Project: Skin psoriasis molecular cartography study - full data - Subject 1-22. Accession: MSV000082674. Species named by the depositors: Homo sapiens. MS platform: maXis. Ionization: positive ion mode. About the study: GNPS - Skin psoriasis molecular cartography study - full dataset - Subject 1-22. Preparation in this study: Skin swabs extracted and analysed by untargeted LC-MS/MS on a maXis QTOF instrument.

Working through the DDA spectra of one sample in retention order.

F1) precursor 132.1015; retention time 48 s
132.102,"100" [precursor] 86.096,"46" [C5H12N+ (loss of CH2O2)] 116.069,"7" [C5H10NO2+ (loss of CH4)] 115.079,"2" 87.044,"2" [C4H7O2+ (loss of C2H7N)] 87.100,"2" 85.047,"2" 115.964,"2" 97.029,"1" 105.068,"1"
Annotation: C6H14NO2+; most likely C6H13NO2 as [M+H]+. No structure assigned. Class: Carboxylic acids and derivatives.
Structure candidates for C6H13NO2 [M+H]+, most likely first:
- 2-(propylamino)propanoic acid, CCCNC(C)C(=O)O 0.06
- Leucine, CC(C)CC(N)C(=O)O 0.06
- none of these 0.88

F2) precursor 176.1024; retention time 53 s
159.076,"100" [C6H11N2O3+ (loss of NH3)] 176.101,"46" [precursor] 141.090,"38" 116.067,"14" 113.074,"13" 114.056,"12" [C5H8NO2+ (loss of CH6N2O)] 131.015,"8" 158.092,"8" [C6H12N3O2+ (loss of H2O)] 123.085,"7" 118.088,"7" 86.095,"7" [C5H12N+ (loss of CH2N2O3)] 149.027,"7" 130.096,"6" [C5H12N3O+ (loss of CH2O2)] 143.052,"6" 83.052,"6" 158.975,"6" 97.065,"6" 157.977,"5"
Annotation: C6H14N3O3+; most likely C6H13N3O3 as [M+H]+. No structure assigned. Class: Carboxylic acids and derivatives.
Structure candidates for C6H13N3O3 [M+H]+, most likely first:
- Citrulline, NC(=O)NCCCC(N)C(=O)O 0.34
- 3-amino-N-(2-amino-2-oxoethoxy)butanamide, CC(N)CC(=O)NOCC(N)=O 0.03
- none of these 0.63

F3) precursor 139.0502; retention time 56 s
121.039,"100" [C6H5N2O+ (loss of H2O)] 139.050,"73" [precursor] 120.981,"22" 102.970,"13" 122.042,"6" 84.960,"6" 110.012,"5" 122.017,"3" 109.036,"2" 84.979,"2"
Annotation: C6H7N2O2+; most likely C6H6N2O2 as [M+H]+. No structure assigned.
Structure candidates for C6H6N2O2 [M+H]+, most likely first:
- 2-aminonicotinic acid, Nc1ncccc1C(=O)O 0.30
- Urocanic acid, O=C(O)C=Cc1cnc[nH]1 0.11
- none of these 0.59

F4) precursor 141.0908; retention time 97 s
141.090,"100" [precursor] 97.065,"39" [C6H9O+ (loss of C2H4O)] 113.097,"24" [C7H13O+ (loss of CO)] 95.084,"11" [C7H11+ (loss of CH2O2)] 123.082,"9" 98.068,"7" 83.022,"6" 125.093,"5" 108.080,"4"
Annotation: Composition C8H13O2+; not identified further.

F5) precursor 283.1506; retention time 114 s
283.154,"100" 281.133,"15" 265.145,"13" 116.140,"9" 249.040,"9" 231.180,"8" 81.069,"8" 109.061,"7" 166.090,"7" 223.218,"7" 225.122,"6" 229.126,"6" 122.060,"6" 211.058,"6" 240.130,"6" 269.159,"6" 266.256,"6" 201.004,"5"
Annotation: No confident match or formula.

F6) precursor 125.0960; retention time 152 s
125.095,"100" [precursor] 107.085,"51" [C8H11+ (loss of H2O)] 97.064,"7" [C6H9O+ (loss of C2H4)] 107.112,"5" 97.104,"4"
Annotation: C8H13O+; most likely C8H12O as [M+H]+. No structure assigned.
Structure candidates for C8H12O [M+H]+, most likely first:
- 2,3-Dimethyl-2-cyclohexen-1-one, CC1=C(C)C(=O)CCC1 0.15
- 3,5,5-trimethyl-2-cyclopenten-1-one, CC1=CC(=O)C(C)(C)C1 0.05
- 3,4,4-Trimethyl-2-cyclopenten-1-one, CC1=CC(=O)CC1(C)C 0.04
- none of these 0.76

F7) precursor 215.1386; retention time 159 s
172.132,"100" [C9H18NO2+ (loss of HNCO)] 154.122,"70" [C9H16NO+ (loss of CH3NO2)] 215.138,"34" [precursor] 197.129,"33" [C10H17N2O2+ (loss of H2O)] 155.126,"10" 137.097,"9" [C9H13O+ (loss of CH6N2O2)] 173.084,"8" 173.134,"7" 109.100,"6" [C8H13+ (loss of C2H6N2O3)] 155.068,"5" 198.132,"3" 111.042,"3" 173.115,"2" 155.105,"2" 129.054,"2"
Annotation: Composition C10H19N2O3+; not identified further.

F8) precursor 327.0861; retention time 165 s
327.087,"100" [precursor] 175.038,"72" [C10H7O3+ (loss of C8H8O3)] 163.040,"17" [C9H7O3+ (loss of C9H8O3)] 325.156,"13" 205.047,"11" 123.044,"10" [C7H7O2+] 176.042,"10" 189.058,"9" 217.049,"8" [C12H9O4+ (loss of C6H6O2)] 309.128,"6" 183.096,"6" 267.166,"6" 165.053,"5" 219.100,"5" 309.205,"5" 236.079,"5" 137.097,"5" 147.041,"5"
Annotation: Composition C18H15O6+; not identified further.

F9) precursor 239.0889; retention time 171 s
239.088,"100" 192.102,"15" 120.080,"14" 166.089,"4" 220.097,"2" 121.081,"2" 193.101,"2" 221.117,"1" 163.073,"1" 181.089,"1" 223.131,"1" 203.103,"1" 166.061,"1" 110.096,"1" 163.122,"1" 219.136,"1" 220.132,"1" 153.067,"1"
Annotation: Unassigned.

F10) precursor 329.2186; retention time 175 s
329.218,"100" 155.106,"11" [C9H15O2+ (loss of C6H14N4O2)] 175.119,"9" [C6H15N4O2+ (loss of C9H14O2)] 311.129,"5" 237.089,"4" 158.090,"4" 287.130,"3" 270.171,"3" [C14H24NO4+ (loss of CH5N3)] 151.073,"2" [C7H9N3O+•] 311.210,"2" 211.078,"2" 137.094,"2" [C7H11N3+•] 116.072,"2" [C5H10NO2+] 149.061,"1" 112.085,"1" 312.129,"1" 313.148,"1" 295.136,"1"
Annotation: C15H29N4O4+; most likely C15H28N4O4 as [M+H]+. No structure assigned. Class: Carboxylic acids and derivatives.

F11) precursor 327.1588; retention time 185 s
137.061,"100" [C8H9O2+ (loss of C12H14O2)] 327.158,"85" [precursor] 163.075,"63" [C10H11O2+ (loss of C10H12O2)] 295.134,"41" [C19H19O3+ (loss of CH4O)] 325.197,"20" 263.106,"14" [C18H15O2+ (loss of C2H8O2)] 133.065,"13" [C9H9O+ (loss of C11H14O3)] 296.138,"12" 151.077,"12" 203.103,"9" 325.163,"8" 125.093,"7" 189.093,"7" 164.080,"7" 309.220,"7" 175.074,"6" [C11H11O2+ (loss of C9H12O2)] 161.097,"6" [C11H13O+ (loss of C9H10O3)] 177.091,"6" [C11H13O2+ (loss of C9H10O2)]
Annotation: Composition C20H23O4+; not identified further.

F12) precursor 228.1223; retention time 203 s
149.059,"100" [C9H9O2+ (loss of C2H9NO2)] 211.097,"41" [C11H15O4+ (loss of NH3)] 105.033,"23" [C7H5O+ (loss of C4H13NO3)] 150.062,"9" 212.100,"4" 209.157,"2"
Annotation: Composition C11H18NO4+; not identified further. Class: Benzene and substituted derivatives.

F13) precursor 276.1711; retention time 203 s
232.181,"100" [C14H22N3+ (loss of CO2)] 276.170,"53" [precursor] 138.128,"15" [C9H16N+ (loss of C6H6N2O2)] 95.060,"11" [C5H7N2+ (loss of C10H15NO2)] 233.185,"10" 150.126,"6" [C10H16N+ (loss of C5H6N2O2)] 259.156,"6" 188.143,"4" [C13H18N+ (loss of C2H4N2O2)] 241.137,"4" 162.101,"4" 99.043,"3" 94.065,"3" 133.099,"3" 157.105,"3" 205.167,"3" 261.138,"3" 116.077,"3" 257.155,"3"
Annotation: Composition C15H22N3O2+; not identified further.
Structure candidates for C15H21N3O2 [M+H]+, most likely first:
- CCCCCc1cccn1C(Cc1cnc[nH]1)C(=O)O (in silico) 0.12
- none of these 0.88

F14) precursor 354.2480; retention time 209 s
354.249,"100" [precursor] 103.076,"25" [C5H11O2+] 147.102,"16" [C7H15O3+] 352.218,"14" 129.091,"11" [C7H13O2+] 337.224,"10" 173.117,"8" [C9H17O3+ (loss of C7H19NO4)] 191.126,"5" [C9H19O4+ (loss of C7H17NO3)] 85.064,"4" [C5H9O+] 133.087,"3" [C6H13O3+] 352.188,"2" 87.045,"2" [C4H7O2+] 153.091,"2" [C9H13O2+] 335.179,"2" 148.106,"2" 279.185,"2" 101.062,"2" 127.075,"2" [C7H11O2+]
Annotation: C16H36NO7+; most likely C16H32O7 as [M+NH4]+. No structure assigned. Class: Organooxygen compounds.
Structure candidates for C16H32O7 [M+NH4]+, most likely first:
- C=CCOCCOCCOCCOCCOCCOCCOC 0.30
- none of these 0.70

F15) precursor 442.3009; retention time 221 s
442.301,"100" [precursor] 103.075,"13" [C5H11O2+] 425.274,"8" [C20H41O9+ (loss of NH3)] 147.101,"8" [C7H15O3+] 173.117,"7" [C9H17O3+] 129.090,"5" [C7H13O2+] 133.086,"4" [C6H13O3+] 191.128,"4" [C9H19O4+] 89.059,"2" [C4H9O2+] 87.044,"2" [C4H7O2+] 117.089,"2" 235.155,"1" [C14H21NO2+•] 391.253,"1" 177.113,"1" [C8H17O4+] 409.223,"1" 426.274,"1" 137.060,"1" [C8H9O2+] 279.181,"1" [C13H27O6+ (loss of C7H17NO3)]
Annotation: C20H44NO9+; most likely C20H40O9 as [M+NH4]+. No structure assigned.
Structure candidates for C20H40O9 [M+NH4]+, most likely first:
- C=CCOCCOCCOCCOCCOCCOCCOCCOCCOC 0.46
- none of these 0.54

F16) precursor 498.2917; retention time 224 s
498.291,"100" [precursor] 481.264,"20" [C22H41O11+ (loss of NH3)] 217.107,"20" [C10H17O5+] 261.134,"19" [C12H21O6+] 155.068,"17" 173.082,"17" [C11H11NO+•] 305.159,"10" [C14H25O7+ (loss of C8H19NO4)] 99.043,"4" [C5H7O2+] 393.218,"3" 349.186,"3" [C16H29O8+ (loss of C6H15NO3)] 218.110,"3" 109.071,"2" 251.124,"2" 323.127,"2" 482.276,"2" 184.080,"2" [C5H14NO6+] 203.141,"2" [C14H19O+] 133.084,"2"
Annotation: Composition C22H44NO11+; not identified further.

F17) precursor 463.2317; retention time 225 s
349.181,"100" [C23H25O3+ (loss of C2H10O5)] 283.170,"95" [C19H23O2+ (loss of C6H12O6)] 107.049,"88" [C7H7O+] 307.171,"81" 173.059,"48" [C11H9O2+] 189.126,"33" [C13H17O+] 373.181,"32" [C25H25O3+ (loss of H10O5)] 131.049,"29" [C9H7O+] 391.188,"26" [C25H27O4+ (loss of H8O4)] 409.201,"26" [C25H29O5+ (loss of 3 H2O)] 308.170,"25" 187.111,"25" [C13H15O+] 463.233,"21" [precursor] 331.172,"20" 461.253,"17" 173.096,"16" [C12H13O+] 319.174,"13" [C15H27O7+ (loss of C10H8O)] 284.173,"13"
Annotation: C25H35O8+; most likely C25H34O8 as [M+H]+. No structure assigned.
Structure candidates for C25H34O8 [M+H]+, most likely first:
- OCC1OC(OC(CCCCc2ccc(O)cc2)CCc2ccc(O)cc2)C(O)C(O)C1O 0.10
- none of these 0.90

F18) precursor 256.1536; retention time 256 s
163.076,"100" [C10H11O2+ (loss of C3H11NO2)] 239.129,"62" [C13H19O4+ (loss of NH3)] 240.132,"17" 117.091,"16" [C6H13O2+ (loss of C7H9NO2)] 105.034,"11" [C7H5O+ (loss of C6H17NO3)] 256.153,"8" [precursor] 237.182,"6" 244.096,"5" 164.076,"5" 75.043,"5" [C3H7O2+ (loss of C10H15NO2)] 95.086,"4" [C7H11+ (loss of C6H11NO4)] 240.163,"4" 101.100,"4" 239.168,"4" 84.078,"3" 215.060,"3" 119.082,"3" 177.130,"3"
Annotation: C13H22NO4+; most likely C13H18O4 as [M+NH4]+. No structure assigned. Class: Benzene and substituted derivatives.

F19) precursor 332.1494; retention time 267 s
149.059,"100" [C9H9O2+ (loss of C9H13NO3)] 167.071,"20" [C9H11O3+ (loss of C9H11NO2)] 150.062,"16" 105.033,"15" [C7H5O+] 137.059,"12" [C8H9O2+ (loss of C10H13NO3)] 205.128,"11" 183.099,"10" 295.232,"8" 149.095,"8" [C10H13O+ (loss of C8H9NO4)] 314.267,"8" 135.112,"7" 267.162,"6" 209.066,"6" 315.121,"6" [C18H19O5+ (loss of NH3)] 297.212,"6" 230.062,"6" 203.129,"5" 241.094,"5"
Annotation: Composition C18H22NO5+; not identified further.

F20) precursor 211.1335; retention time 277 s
211.133,"100" [precursor] 149.059,"44" [C9H9O2+ (loss of C3H10O)] 193.122,"39" [C12H17O2+ (loss of H2O)] 105.032,"33" [C7H5O+ (loss of C5H14O2)] 83.085,"10" [C6H11+ (loss of C6H8O3)] 193.147,"10" 135.113,"8" 197.078,"7" 81.030,"7" 83.050,"7" [C5H7O+ (loss of C7H12O2)] 194.135,"7" 109.095,"6" 101.057,"6" 127.037,"6" 133.098,"6" 136.114,"6" 175.112,"5" [C12H15O+ (loss of 2 H2O)] 150.061,"5"
Annotation: Composition C12H19O3+; not identified further.

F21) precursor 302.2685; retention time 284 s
266.247,"100" [C17H32NO+ (loss of 2 H2O)] 226.216,"66" [C14H28NO+ (loss of C3H8O2)] 267.250,"20" 302.269,"20" [precursor] 284.257,"20" [C17H34NO2+ (loss of H2O)] 236.238,"16" [C16H30N+ (loss of CH6O3)] 264.231,"10" 227.217,"9" 248.237,"7" [C17H30N+ (loss of 3 H2O)] 246.219,"6" 285.261,"5" 284.225,"5" 137.058,"4" 237.239,"4" 234.219,"3" 265.178,"3" 249.223,"3" 113.060,"3"
Annotation: C17H36NO3+; most likely C17H35NO3 as [M+H]+. No structure assigned.
Structure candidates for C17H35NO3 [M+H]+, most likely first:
- 2-(hydroxymethyl)-6-undecylpiperidine-3,4-diol, CCCCCCCCCCCC1CC(O)C(O)C(CO)N1 0.07
- 2-dodecyl-5-(hydroxymethyl)pyrrolidine-3,4-diol, CCCCCCCCCCCCC1NC(CO)C(O)C1O 0.06
- none of these 0.87

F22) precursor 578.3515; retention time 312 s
543.317,"100" [C28H47O10+ (loss of H2O + NH3)] 373.223,"67" [C19H33O7+] 227.130,"58" [C15H17NO+•] 355.210,"45" [C19H31O6+] 561.332,"43" 387.239,"39" [C20H35O7+ (loss of C8H17NO4)] 525.308,"34" [C28H45O9+ (loss of 2 H2O + NH3)] 544.325,"30" [C28H48O10+•] 189.112,"29" [C9H17O4+] 415.230,"29" [C21H35O8+ (loss of C7H17NO3)] 369.229,"29" [C20H33O6+] 171.104,"22" [C12H13N+•] 401.219,"21" [C20H33O8+ (loss of C8H19NO3)] 213.113,"19" [C14H15NO+•] 374.223,"18" 575.326,"17" 383.209,"14" 245.136,"14" [C12H21O5+]
Annotation: Composition C28H52NO11+; not identified further.

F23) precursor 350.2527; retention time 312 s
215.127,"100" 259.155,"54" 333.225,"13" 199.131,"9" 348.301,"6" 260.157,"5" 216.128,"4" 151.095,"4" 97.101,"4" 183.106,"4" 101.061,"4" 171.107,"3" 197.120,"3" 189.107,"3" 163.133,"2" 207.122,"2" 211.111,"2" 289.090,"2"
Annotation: Unknown.

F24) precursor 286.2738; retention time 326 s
268.263,"100" [C17H34NO+ (loss of H2O)] 269.264,"23" 106.086,"16" [C4H12NO2+ (loss of C13H24)] 238.250,"10" 267.199,"6" 107.085,"6" [C8H11+ (loss of C9H25NO2)] 95.083,"5" 251.236,"5" [C17H31O+ (loss of H2O + NH3)] 269.207,"4" 143.042,"4" 169.124,"4" 127.078,"4" 269.150,"4" 221.180,"3" 233.208,"3" 273.149,"3" 252.244,"3" 250.184,"3"
Annotation: C17H36NO2+; most likely C17H35NO2 as [M+H]+. No structure assigned.

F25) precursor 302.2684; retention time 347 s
226.216,"100" [C14H28NO+ (loss of C3H8O2)] 302.269,"29" [precursor] 227.219,"17" 120.101,"5" [C5H14NO2+ (loss of C12H22O)] 282.279,"4"
Annotation: C17H36NO3+; most likely C17H35NO3 as [M+H]+. No structure assigned. Class: Fatty Acyls.

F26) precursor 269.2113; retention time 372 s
205.195,"100" [C15H25+ (loss of CH2O2 + H2O)] 123.117,"39" [C9H15+ (loss of C7H14O3)] 215.181,"37" [C16H23+ (loss of 3 H2O)] 233.187,"35" 155.144,"33" [C10H19O+ (loss of C6H10O2)] 121.102,"32" [C9H13+ (loss of C7H16O3)] 251.202,"30" [C16H27O2+ (loss of H2O)] 135.118,"29" 107.086,"21" [C8H11+ (loss of C8H18O3)] 223.211,"16" 149.132,"15" [C11H17+ (loss of C5H12O3)] 163.149,"15" 106.075,"12" 93.069,"12" [C7H9+ (loss of C9H20O3)] 97.065,"12" [C6H9O+ (loss of C10H20O2)] 133.100,"12" [C10H13+ (loss of C6H16O3)] 209.084,"10" 91.056,"10"
Annotation: Composition C16H29O3+; not identified further.

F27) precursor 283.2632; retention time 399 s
265.253,"100" [C18H33O+ (loss of H2O)] 247.242,"46" [C18H31+ (loss of 2 H2O)] 266.256,"38" 199.170,"33" 283.262,"29" [precursor] 149.132,"28" [C11H17+ (loss of C7H18O2)] 171.138,"27" [C10H19O2+ (loss of C8H16)] 143.105,"21" 195.180,"20" 181.159,"20" [C12H21O+ (loss of C6H14O)] 125.097,"20" 93.070,"19" [C7H9+ (loss of C11H26O2)] 213.185,"19" [C13H25O2+ (loss of C5H10)] 248.248,"17" 97.065,"17" [C6H9O+ (loss of C12H26O)] 85.099,"16" 83.087,"16" 129.094,"16"
Annotation: [M+H]+ of FA 18:1, C18H34O2.

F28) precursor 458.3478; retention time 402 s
441.322,"100" [C25H45O6+ (loss of NH3)] 315.179,"49" [C16H27O6+ (loss of C9H21N)] 458.345,"42" [precursor] 442.325,"32" 247.204,"19" [C17H27O+] 165.088,"16" 121.065,"15" [C8H9O+] 133.084,"12" 316.190,"10" 227.128,"8" [C12H19O4+] 248.207,"7" 291.231,"7" 209.115,"6" 377.328,"6" 317.189,"5" 456.349,"5" 89.059,"5" 177.116,"5"
Annotation: C25H48NO6+; most likely C25H44O6 as [M+NH4]+. No structure assigned. Class: Benzene and substituted derivatives.
Structure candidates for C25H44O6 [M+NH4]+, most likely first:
- CCCCCCC(C)(C)c1ccc(OCCOCCOCCOCCOCCO)cc1 0.50
- CCCCCCCCCc1ccc(OCCOCCOCCOCCOCCO)cc1 0.06
- CCC(C)CCC(CC)c1ccc(OCCOCCOCCOCCOCCO)cc1 0.04
- CCCCCC(C)(CC)c1ccc(OCCOCCOCCOCCOCCO)cc1 0.04
- none of these 0.36

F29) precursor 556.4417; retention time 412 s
556.442,"100" [precursor] 539.415,"51" [C28H59O9+ (loss of NH3)] 133.085,"18" [C6H13O3+] 540.416,"12" 177.112,"11" [C8H17O4+] 89.059,"6" [C4H9O2+] 371.226,"4" [C16H35O9+ (loss of C12H27N)] 117.090,"4" [C6H13O2+] 327.202,"3" [C14H31O8+] 553.427,"3" 169.194,"3" [C12H25+] 301.274,"3" [C18H37O3+] 554.432,"3" 227.127,"3" [C12H19O4+] 283.177,"2" 125.097,"2" 541.420,"2" 309.192,"2"
Annotation: C28H62NO9+; most likely C28H58O9 as [M+NH4]+. No structure assigned. Class: Organooxygen compounds.
Structure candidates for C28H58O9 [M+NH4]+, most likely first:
- Octaethylene glycol monododecyl ether, CCCCCCCCCCCCOCCOCCOCCOCCOCCOCCOCCOCCO 0.46
- none of these 0.54
